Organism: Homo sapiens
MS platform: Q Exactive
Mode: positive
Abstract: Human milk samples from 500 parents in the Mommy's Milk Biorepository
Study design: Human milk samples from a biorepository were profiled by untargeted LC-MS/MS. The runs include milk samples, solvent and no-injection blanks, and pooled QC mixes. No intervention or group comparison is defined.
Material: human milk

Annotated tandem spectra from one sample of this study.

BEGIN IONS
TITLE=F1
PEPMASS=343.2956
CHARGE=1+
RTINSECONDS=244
240.232 100 C15H30NO+ (loss of C4H9NO2)
241.236 14
91.890 12
85.029 7 C4H5O2+
89.060 6
80.948 6
90.977 5
95.086 5 C7H11+
309.353 4
121.083 4
END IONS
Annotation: Composition C19H39N2O3+; not identified further. Class: Carboxylic acids and derivatives. (p = 0.97)

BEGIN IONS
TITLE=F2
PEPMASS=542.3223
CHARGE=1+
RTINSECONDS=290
184.074 100
146.982 88 C2H5NaO4P+
86.097 44 C5H12N+
337.274 16 C21H37O3+
95.086 10 C7H11+
67.055 10 C5H7+
69.070 8 C5H9+
483.250 7 C23H41NaO7P+ (loss of C3H9N)
81.070 7 C6H9+
79.054 5 C6H7+
93.070 5 C7H9+
454.398 5
256.828 5
343.927 5
209.202 5
401.198 4
479.398 4
83.079 4
END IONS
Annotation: Composition C26H50NNaO7P+; not identified further. (p = 0.98)

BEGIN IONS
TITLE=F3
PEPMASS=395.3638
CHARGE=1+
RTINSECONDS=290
395.364 100 C24H47N2O2+ (precursor)
197.201 85 C12H25N2+ (loss of C12H22O2)
377.353 34 C24H45N2O+ (loss of H2O)
198.205 13
89.060 12
378.356 12
180.175 8 C12H22N+
105.024 6
61.065 5 C3H9O+
98.907 5
64.998 5
64.045 5
55.913 4
END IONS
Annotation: Composition C24H47N2O2+; not identified further. (p = 0.99).
Ranked candidates for C24H46N2O2 [M+H]+: 1,14-diazacyclohexacosane-2,15-dione, O=C1CCCCCCCCCCCNC(=O)CCCCCCCCCCCN1 0.21 | none of these 0.79

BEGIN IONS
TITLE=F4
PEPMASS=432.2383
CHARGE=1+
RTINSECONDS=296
133.065 100 C9H9O+
119.086 38 C9H11+
88.978 21
90.977 17
135.080 16 C9H11O+
99.044 15 C5H7O2+
113.060 14 C6H9O2+
281.139 13 C15H21O5+ (loss of C9H13NO)
263.128 10 C15H19O4+ (loss of C9H15NO2)
134.068 8
151.076 6 C9H11O2+
107.086 6 C8H11+
365.106 6
201.779 4
191.124 4
104.093 4
332.366 4
87.982 4
END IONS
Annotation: Ion C24H34NO6+, likely [M+NH4]+ of C24H30O6; structure open. (p = 0.93).
Ranked candidates for C24H30O6 [M+NH4]+: Dimethyldibenzylidene sorbitol, Cc1ccc(C2OC3COC(c4ccc(C)c(C)c4)OC3C(C(O)CO)O2)cc1C 0.22 | Cc1ccc(C2OCC(C(O)C(O)C3COC(c4ccc(C)c(C)c4)O3)O2)cc1C 0.07 | CCc1ccc(C2OC3COC(c4ccc(CC)cc4)OC3C(C(O)CO)O2)cc1 0.06 | Cc1cc(C)cc(C2OC3COC(c4cc(C)cc(C)c4)OC3C(C(O)CO)O2)c1 0.05 | none of these 0.60

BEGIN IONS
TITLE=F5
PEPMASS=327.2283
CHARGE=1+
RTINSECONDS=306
194.118 100 C11H16NO2+ (loss of C6H15NO2)
268.191 36 C15H26NO3+ (loss of C2H5NO)
212.128 18 C11H18NO3+ (loss of C6H13NO)
176.107 16 C11H14NO+ (loss of C6H17NO3)
121.101 14 C9H13+
149.096 12 C10H13O+ (loss of C7H18N2O3)
167.107 12 C10H15O2+ (loss of C7H16N2O2)
98.984 10
95.086 10 C7H11+
195.121 9
250.180 9 C15H24NO2+ (loss of C2H7NO2)
148.112 8 C10H14N+ (loss of C7H17NO4)
293.212 7
166.123 7 C10H16NO+ (loss of C7H15NO3)
134.097 5 C9H12N+ (loss of C8H19NO4)
109.101 5 C8H13+
80.948 4
81.070 4 C6H9+
END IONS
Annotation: Ion C17H31N2O4+, likely [M+NH4]+ of C17H27NO4; structure open. (p = 0.95)

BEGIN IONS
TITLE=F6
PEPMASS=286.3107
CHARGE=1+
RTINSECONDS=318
286.311 100 C18H40NO+ (precursor)
58.066 34 C3H8N+
271.227 9
57.070 6 C4H9+
268.300 6 C18H38N+ (loss of H2O)
82.945 5
62.060 5 C2H8NO+
71.086 3 C5H11+
149.132 3
83.086 3 C6H11+
251.201 3
121.101 3
123.117 3 C9H15+ (loss of C9H25NO)
69.070 3 C5H9+
269.211 2
194.038 2
110.015 2
90.103 2
END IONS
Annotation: Ion C18H40NO+, likely [M+H]+ of C18H39NO; structure open. (p = 0.77)

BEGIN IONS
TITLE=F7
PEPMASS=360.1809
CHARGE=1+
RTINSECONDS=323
163.076 100 C10H11O2+ (loss of C10H15NO3)
105.034 46 C7H5O+
164.079 11
END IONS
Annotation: Composition C20H26NO5+; not identified further. Class: Benzene and substituted derivatives. (p = 0.92)

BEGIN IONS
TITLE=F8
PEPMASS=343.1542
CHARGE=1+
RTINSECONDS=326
163.076 100 C10H11O2+ (loss of C10H12O3)
105.034 70 C7H5O+
164.079 12
106.037 4
END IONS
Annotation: Composition C20H23O5+; not identified further. Class: Benzene and substituted derivatives. (p = 1.00)

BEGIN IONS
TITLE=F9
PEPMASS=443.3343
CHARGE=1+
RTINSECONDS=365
443.335 100 C23H48NaO6+ (precursor)
377.267 48
90.977 15
91.892 11
203.128 9 C10H19O4+
356.420 6
167.112 5
65.074 5
102.123 4
71.086 4 C5H11+
77.947 4
61.918 4
END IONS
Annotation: Ion C23H48NaO6+, likely [M+Na]+ of C23H48O6; structure open. Class: Organooxygen compounds. This ion alone may not settle the call. (p = 0.92)

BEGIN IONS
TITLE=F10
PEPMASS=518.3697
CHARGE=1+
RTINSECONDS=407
241.071 100 C11H13O6+
195.065 83 C10H11O4+
169.050 67 C8H9O4+
197.081 59 C10H13O4+
151.076 45 C9H11O2+
223.060 37 C11H11O5+
149.060 34 C9H9O2+
297.134 30
221.045 29 C11H9O5+
179.071 20 C10H11O3+
222.048 20
169.086 16 C9H13O3+
179.034 15 C9H7O4+
262.253 15 C18H32N+
213.076 15 C10H13O5+
196.069 14
251.128 14 C14H19O4+
91.891 13
END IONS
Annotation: Ion C27H52NO8+, likely [M+NH4]+ of C27H48O8; structure open. (p = 0.92)

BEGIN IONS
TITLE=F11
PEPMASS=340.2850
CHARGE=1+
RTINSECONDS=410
168.175 100 C11H22N+ (loss of C9H16O3)
198.149 80 C11H20NO2+ (loss of C9H18O)
70.066 36 C4H8N+
95.086 29 C7H11+
340.285 27 C20H38NO3+ (precursor)
180.138 24 C11H18NO+ (loss of C9H20O2)
81.070 21 C6H9+
84.045 20 C4H6NO+
109.101 16 C8H13+
169.178 15
67.055 13 C5H7+
69.070 12 C5H9+
58.029 11 C2H4NO+
199.152 9
162.128 9 C11H16N+ (loss of C9H22O3)
60.045 8 C2H6NO+
83.086 7 C6H11+
86.097 6 C5H12N+
END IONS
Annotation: Composition C20H38NO3+; not identified further. (p = 0.99)

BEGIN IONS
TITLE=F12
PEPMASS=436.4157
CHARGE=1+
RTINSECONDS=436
264.269 100 C18H34N+ (loss of C10H20O2)
239.149 43
89.060 43
133.086 30
265.272 16
282.279 10 C18H36NO+ (loss of C10H18O)
95.086 9 C7H11+
109.101 8 C8H13+
252.269 7 C17H34N+ (loss of C11H20O2)
57.070 6 C4H9+
135.117 6 C10H15+
81.070 5 C6H9+
82.065 5 C5H8N+
236.171 4
124.053 4
185.108 4
188.061 4
149.148 4
END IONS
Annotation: Cer 28:1;O2, C28H55NO3, [M+H-H2O]+; ceramide by its class-specific fragments.

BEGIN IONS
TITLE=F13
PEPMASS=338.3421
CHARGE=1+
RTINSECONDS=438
338.342 100 C22H44NO+ (precursor)
97.101 50 C7H13+
83.086 38 C6H11+
69.070 38 C5H9+
57.070 33 C4H9+
81.070 28 C6H9+
321.316 26 C22H41O+ (loss of NH3)
135.117 26 C10H15+
71.086 25 C5H11+
121.101 25 C9H13+
303.305 25 C22H39+ (loss of H2O + NH3)
149.133 24 C11H17+ (loss of C11H27NO)
111.117 22 C8H15+
60.045 22
95.086 22 C7H11+
55.055 22 C4H7+
114.091 21 C6H12NO+
109.101 19 C8H13+
END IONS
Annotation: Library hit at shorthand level: FA 22:1 amide | C22H43NO | [M+H]+.
